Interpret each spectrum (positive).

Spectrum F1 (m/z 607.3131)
(124.0758 25) [C7H10NO+]  (136.1120 11) [C9H14N+]  (138.0912 8) [C8H12NO+]  (180.1019 100) [C10H14NO2+]  (245.1295 11)  (287.1378 10) [C16H19N2O3+]  (299.1390 14) [C17H19N2O3+]  (301.1544 17) [C17H21N2O3+]  (303.1697 38) [C17H23N2O3+]  (305.1499 9) [C16H21N2O4+]  (333.1842 14) [C23H25O2+]  (346.1908 36) [C22H24N3O+]  (348.2060 11) [C22H26N3O+]  (406.2123 10) [C24H28N3O3+]  (464.2178 40) [C26H30N3O5+ (C7H13NO2 lost)]  (465.2270 14) [C28H33O6+ (C5H10N4O lost)]  (482.2297 12)  (589.3009 54) [C33H41N4O6+ (H2O lost)]
Ion C33H43N4O7+, likely [M+H]+ of C33H42N4O7; structure open. (p = 0.98). RT 330 s.

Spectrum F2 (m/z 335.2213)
(67.0542 29) [C5H7+]  (69.0698 38) [C5H9+]  (79.0541 30) [C6H7+]  (81.0697 41) [C6H9+]  (91.0541 96) [C7H7+]  (93.0699 34) [C7H9+]  (95.0855 36) [C7H11+]  (105.0700 39) [C8H9+]  (117.0695 33) [C9H9+]  (119.0855 46) [C9H11+]  (131.0855 29) [C10H11+]  (165.0909 100) [C10H13O2+ (C10H18O2 lost)]  (205.0851 32) [C12H13O3+ (C8H18O lost)]  (243.1378 43)  (261.1481 62) [C16H21O3+ (C4H10O lost)]  (299.2004 28) [C20H27O2+ (2 H2O lost)]  (317.1743 37)  (335.2203 46) [C20H31O4+ (precursor)]
Composition C20H31O4+; not identified further. (p = 0.99). RT 332 s.

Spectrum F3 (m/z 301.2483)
(56.0496 2)  (57.0701 3)  (71.0854 3)  (81.0697 3)  (84.0807 100) [C5H10N+]  (95.0853 3)  (100.0756 4) [C5H10NO+]  (128.0705 13) [C6H10NO2+ (C10H23NO lost)]  (129.0739 8)  (130.0863 10) [C6H12NO2+ (C10H21NO lost)]  (142.0859 4) [C7H12NO2+ (C9H21NO lost)]  (143.0895 3)  (147.1127 3)  (180.1019 2)  (188.0916 3)  (189.0952 3)  (238.2163 17) [C15H28NO+ (CH5NO2 lost)]  (301.2485 26) [C16H33N2O3+ (precursor)]
Ion C16H33N2O3+, likely [M+H]+ of C16H32N2O3; structure open. Class: Carboxylic acids and derivatives. (p = 0.95). RT 333 s.
Ranked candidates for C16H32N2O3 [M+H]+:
- 0.30 Lys-C10:0, CCCCCCCCCC(=O)NC(CCCCN)C(=O)O
- 0.04 C10:0 N-Acyl Lysine, CCCCCCCCCC(=O)NCCCCC(N)C(=O)O
- 0.66 none of these

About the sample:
Organism: Mus musculus
Acquired on: Q Exactive
Dataset: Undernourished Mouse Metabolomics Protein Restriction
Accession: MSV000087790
